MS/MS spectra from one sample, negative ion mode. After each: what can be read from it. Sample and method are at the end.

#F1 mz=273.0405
vs over 60%	273.041 [C14H9O6- (precursor)]
w up to 5%	123.009; 173.061 [C11H9O2-]; 201.056 [C12H9O3-]; 202.079; 244.038 [C13H8O5-•]
Assignment: Composition C14H9O6-; not identified further. (p = 1.00).

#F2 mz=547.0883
vs over 60%	273.041 [C14H9O6-]
w up to 5%	274.044
Assignment: Composition C28H19O12-; not identified further. (p = 0.97).

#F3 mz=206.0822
vs over 60%	206.082 [C11H12NO3- (precursor)]
m 5 to 25%	120.009; 133.017; 134.025 [C7H4NO2-]; 146.025; 149.061 [C9H9O2-]; 151.028 [C7H5NO3-•]; 174.056 [C10H8NO2-]
w up to 5%	121.017; 202.079
Assignment: Ion C11H12NO3-, likely [M-H]- of C11H13NO3; structure open. (p = 0.98).
Chance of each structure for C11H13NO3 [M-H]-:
CC1(C)CC(=NO)c2cc(O)ccc2O1 (in silico): 18%
2-(3-methylbut-2-enyl)-4-nitrophenol, CC(C)=CCc1cc([N+](=O)[O-])ccc1O: 9%
not listed: 73%

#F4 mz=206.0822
vs over 60%	206.082 [C11H12NO3- (precursor)]
m 5 to 25%	133.017; 146.025; 151.027 [C7H5NO3-•]; 174.056 [C10H8NO2-]; 202.079
Assignment: Ion C11H12NO3-, likely [M-H]- of C11H13NO3; structure open. (p = 0.91).

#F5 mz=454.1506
vs over 60%	378.135 [C22H20NO5-]; 410.161 [C23H24NO6-]
s 25 to 60%	175.076 [C11H11O2-]; 334.108 [C20H16NO4-]; 392.150 [C23H22NO5-]
m 5 to 25%	176.035 [C9H6NO3-]; 202.079; 348.124 [C21H18NO4-]; 395.137 [C22H21NO6-•]
Assignment: Ion C24H24NO8-, likely [M-H]- of C24H25NO8; structure open. (p = 0.94).

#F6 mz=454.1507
vs over 60%	378.135 [C22H20NO5-]; 410.161 [C23H24NO6-]
s 25 to 60%	175.076 [C11H11O2-]; 334.108; 392.150 [C23H22NO5-]
m 5 to 25%	176.035 [C9H6NO3-]; 190.051 [C10H8NO3-]; 202.079; 348.124 [C21H18NO4-]; 395.138 [C22H21NO6-•]
Assignment: Ion C24H24NO8-, likely [M-H]- of C24H25NO8; structure open. (p = 0.94).

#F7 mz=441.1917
vs over 60%	441.192 [C25H29O7- (precursor)]
s 25 to 60%	423.181 [C25H27O6-]
m 5 to 25%	379.192 [C24H27O4-]
w up to 5%	195.066 [C10H11O4-]; 202.079
Assignment: Composition C25H29O7-; not identified further. (p = 1.00).

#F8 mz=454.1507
vs over 60%	378.134 [C22H20NO5-]; 410.160 [C23H24NO6-]; 454.149 [C24H24NO8- (precursor)]
s 25 to 60%	392.150 [C23H22NO5-]
m 5 to 25%	175.076 [C11H11O2-]; 202.079; 334.106 [C17H18O7-•]; 352.118 [C20H18NO5-]; 365.126 [C21H19NO5-•]; 395.137 [C22H21NO6-•]
Assignment: Ion C24H24NO8-, likely [M-H]- of C24H25NO8; structure open. (p = 0.94).

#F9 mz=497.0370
vs over 60%	497.037 [C24H17O8S2- (precursor)]
m 5 to 25%	79.957; 108.022 [C6H4O2-•]; 171.984 [C6H4O4S-•]; 248.015 [C12H8O4S-•]; 251.002 [C11H7O5S-]; 404.003 [C18H12O7S2-•]
w up to 5%	155.989 [C6H4O3S-•]; 202.079; 367.138
Assignment: Composition C24H17O8S2-; not identified further. (p = 0.99).

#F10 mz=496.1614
vs over 60%	366.134 [C21H20NO5-]; 496.161 [C26H26NO9- (precursor)]
s 25 to 60%	351.111 [C20H17NO5-•]
m 5 to 25%	175.027; 202.079; 376.155 [C23H22NO4-]; 452.171 [C25H26NO7-]
w up to 5%	334.108; 367.138
Assignment: Ion C26H26NO9-, likely [M-H]- of C26H27NO9; structure open. (p = 0.96).

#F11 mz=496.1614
vs over 60%	366.134 [C21H20NO5-]; 496.160 [C26H26NO9- (precursor)]
s 25 to 60%	351.111 [C20H17NO5-•]
m 5 to 25%	175.027; 202.079; 207.066 [C11H11O4-]; 376.155 [C23H22NO4-]; 452.171 [C25H26NO7-]
w up to 5%	334.108; 427.127
Assignment: Ion C26H26NO9-, likely [M-H]- of C26H27NO9; structure open. (p = 0.96).

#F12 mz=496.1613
vs over 60%	366.135 [C21H20NO5-]
s 25 to 60%	175.028 [C9H5NO3-•]; 334.109 [C20H16NO4-]; 351.112 [C20H17NO5-•]
m 5 to 25%	189.043; 202.079; 238.051 [C14H8NO3-]; 376.156 [C23H22NO4-]; 452.172 [C25H26NO7-]; 496.162 [C26H26NO9- (precursor)]
Assignment: Ion C26H26NO9-, likely [M-H]- of C26H27NO9; structure open. (p = 0.93).

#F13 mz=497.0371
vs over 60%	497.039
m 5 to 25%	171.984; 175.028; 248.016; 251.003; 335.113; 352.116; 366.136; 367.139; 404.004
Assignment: Unassigned.

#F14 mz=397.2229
vs over 60%	353.233 [C20H33O5-]
s 25 to 60%	335.223 [C20H31O4-]; 397.223 [C21H33O7- (precursor)]
m 5 to 25%	167.108 [C10H15O2-]; 202.079
Assignment: Ion C21H33O7-, likely [M-H]- of C21H34O7; structure open. (p = 0.92).
Chance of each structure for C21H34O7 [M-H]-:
CCC(C)C(O)C(CCCC(C)CCC(O)=C1C(=O)CC(C)OC1=O)C(=O)O: 15%
not listed: 85%

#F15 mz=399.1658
vs over 60%	259.134 [C16H19O3-]; 399.167 [C19H27O9- (precursor)]
s 25 to 60%	247.134 [C15H19O3-]; 277.145 [C16H21O4-]
m 5 to 25%	202.079; 215.144 [C15H19O-]; 245.155 [C16H21O2-]; 289.144 [C17H21O4-]; 337.166 [C18H25O6-]; 355.240
Assignment: Best ion formula, uncertain: C19H27O9-. (p = 0.84).

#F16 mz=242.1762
vs over 60%	242.176 [C13H24NO3- (precursor)]
m 5 to 25%	61.988; 181.160 [C12H21O-]; 202.079; 225.150 [C13H21O3-]
Assignment: Composition C13H24NO3-; not identified further. (p = 0.93).

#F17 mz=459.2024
vs over 60%	459.203 [C25H31O8- (precursor)]
m 5 to 25%	117.019 [C4H5O4-]; 441.192 [C25H29O7-]
w up to 5%	51.023 [C4H3-]; 73.029 [C3H5O2-]; 202.079; 297.186 [C20H25O2-]; 341.170; 353.213 [C23H29O3-]
Assignment: Ion C25H31O8-, likely [M-H]- of C25H32O8; structure open. Class: Steroids and steroid derivatives. (p = 0.96).
Chance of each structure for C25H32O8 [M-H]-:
CC12C=CC(=O)C=C1CCC1C2C(O)CC2(C)C1CCC2(OC(=O)CCC(=O)O)C(=O)CO: 29%
Prednisolone hemisuccinate, CC12C=CC(=O)C=C1CCC1C2C(O)CC2(C)C1CCC2(O)C(=O)COC(=O)CCC(=O)O: 11%
not listed: 60%

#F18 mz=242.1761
vs over 60%	242.176 [C13H24NO3- (precursor)]
m 5 to 25%	61.988; 181.160 [C12H21O-]; 202.079; 225.150 [C13H21O3-]
Assignment: Composition C13H24NO3-; not identified further. (p = 0.94).

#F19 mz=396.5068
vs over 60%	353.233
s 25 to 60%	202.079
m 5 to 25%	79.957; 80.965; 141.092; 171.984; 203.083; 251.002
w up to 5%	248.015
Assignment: No confident match or formula.

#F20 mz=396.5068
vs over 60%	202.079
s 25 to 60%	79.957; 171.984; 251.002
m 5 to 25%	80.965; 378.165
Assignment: No confident match or formula.

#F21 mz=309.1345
vs over 60%	265.144 [C15H21O4-]
s 25 to 60%	247.134 [C15H19O3-]; 309.134 [C16H21O6- (precursor)]
m 5 to 25%	203.144 [C14H19O-]; 291.124 [C16H19O5-]
w up to 5%	202.079; 266.148
Assignment: Composition C16H21O6-; not identified further. (p = 1.00).

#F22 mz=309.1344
vs over 60%	265.145 [C15H21O4-]
s 25 to 60%	247.134 [C15H19O3-]; 309.134 [C16H21O6- (precursor)]
m 5 to 25%	203.144 [C14H19O-]; 291.124 [C16H19O5-]
w up to 5%	266.147
Assignment: Composition C16H21O6-; not identified further. (p = 1.00).

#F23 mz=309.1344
vs over 60%	265.145 [C15H21O4-]
s 25 to 60%	247.134 [C15H19O3-]; 309.134 [C16H21O6- (precursor)]
m 5 to 25%	202.079
Assignment: Composition C16H21O6-; not identified further. (p = 1.00).

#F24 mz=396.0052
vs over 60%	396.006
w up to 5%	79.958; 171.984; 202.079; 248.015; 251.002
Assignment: No confident match or formula.

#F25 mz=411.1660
vs over 60%	393.155 [C20H25O8-]; 411.168 [C20H27O9- (precursor)]
m 5 to 25%	202.079; 249.113 [C14H17O4-]
Assignment: Ion C20H27O9-, likely [M-H]- of C20H28O9; structure open. (p = 0.92).

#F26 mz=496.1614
vs over 60%	366.134 [C21H20NO5-]; 496.160 [C26H26NO9- (precursor)]
s 25 to 60%	351.110 [C20H17NO5-•]
m 5 to 25%	202.079; 452.170 [C25H26NO7-]
Assignment: Ion C26H26NO9-, likely [M-H]- of C26H27NO9; structure open. (p = 0.96).

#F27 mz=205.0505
vs over 60%	205.051 [C11H9O4- (precursor)]
m 5 to 25%	163.040 [C9H7O3-]; 190.027 [C10H6O4-•]
w up to 5%	135.045 [C8H7O2-]; 177.056 [C10H9O3-]; 187.040 [C11H7O3-]; 202.079
Assignment: Composition C11H9O4-; not identified further. (p = 1.00).

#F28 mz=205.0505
vs over 60%	205.051 [C11H9O4- (precursor)]
m 5 to 25%	163.040 [C9H7O3-]
w up to 5%	135.045 [C8H7O2-]; 177.056 [C10H9O3-]; 187.040 [C11H7O3-]; 190.027 [C10H6O4-•]; 202.079
Assignment: Composition C11H9O4-; not identified further. (p = 1.00).

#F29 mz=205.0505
vs over 60%	205.051 [C11H9O4- (precursor)]
m 5 to 25%	163.040 [C9H7O3-]
w up to 5%	190.027 [C10H6O4-•]; 202.079
Assignment: Composition C11H9O4-; not identified further. (p = 1.00).

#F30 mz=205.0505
vs over 60%	205.051 [C11H9O4- (precursor)]
m 5 to 25%	163.040 [C9H7O3-]; 202.079
w up to 5%	135.045 [C8H7O2-]; 187.040 [C11H7O3-]; 190.027 [C10H6O4-•]
Assignment: Composition C11H9O4-; not identified further. (p = 1.00).

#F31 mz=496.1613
vs over 60%	366.135 [C21H20NO5-]; 496.161 [C26H26NO9- (precursor)]
s 25 to 60%	351.111 [C20H17NO5-•]
m 5 to 25%	452.171 [C25H26NO7-]
Assignment: Ion C26H26NO9-, likely [M-H]- of C26H27NO9; structure open. (p = 0.96).

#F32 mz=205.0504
vs over 60%	205.051 [C11H9O4- (precursor)]
s 25 to 60%	163.040 [C9H7O3-]
m 5 to 25%	135.045 [C8H7O2-]; 190.027 [C10H6O4-•]; 202.079
Assignment: Composition C11H9O4-; not identified further. (p = 1.00).

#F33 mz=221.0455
vs over 60%	165.056 [C9H9O3-]; 221.045 [C11H9O5- (precursor)]
s 25 to 60%	80.965; 123.045 [C7H7O2-]
Assignment: Composition C11H9O5-; not identified further. (p = 1.00).

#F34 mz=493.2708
vs over 60%	247.109 [C13H15N2O3-]
s 25 to 60%	424.200 [C24H28N2O5-•]
m 5 to 25%	175.027 [C9H5NO3-•]; 176.035 [C9H6NO3-]; 177.092 [C11H13O2-]; 202.079
Assignment: Best ion formula, uncertain: C29H37N2O5-. (p = 0.57).

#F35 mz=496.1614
vs over 60%	366.135 [C21H20NO5-]
s 25 to 60%	175.028 [C9H5NO3-•]; 334.109 [C20H16NO4-]; 351.111 [C20H17NO5-•]
m 5 to 25%	202.079; 238.051 [C14H8NO3-]; 452.172 [C25H26NO7-]; 496.161 [C26H26NO9- (precursor)]
Assignment: Ion C26H26NO9-, likely [M-H]- of C26H27NO9; structure open. (p = 0.95).

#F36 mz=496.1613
vs over 60%	366.135 [C21H20NO5-]
s 25 to 60%	175.028 [C9H5NO3-•]; 334.109 [C20H16NO4-]; 351.112 [C20H17NO5-•]
m 5 to 25%	189.043; 202.079; 238.051 [C14H8NO3-]; 376.156 [C23H22NO4-]; 452.172 [C25H26NO7-]; 496.162 [C26H26NO9- (precursor)]
Assignment: Ion C26H26NO9-, likely [M-H]- of C26H27NO9; structure open. (p = 0.95).

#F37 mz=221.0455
vs over 60%	221.045 [C11H9O5- (precursor)]
s 25 to 60%	165.056 [C9H9O3-]
m 5 to 25%	80.965
Assignment: Composition C11H9O5-; not identified further. (p = 0.99).

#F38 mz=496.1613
vs over 60%	366.135 [C21H20NO5-]; 496.162 [C26H26NO9- (precursor)]
s 25 to 60%	351.111 [C20H17NO5-•]
m 5 to 25%	175.028; 376.156 [C23H22NO4-]; 452.172 [C25H26NO7-]
w up to 5%	202.079; 334.109 [C20H16NO4-]; 367.138; 433.218
Assignment: Ion C26H26NO9-, likely [M-H]- of C26H27NO9; structure open. (p = 0.96).
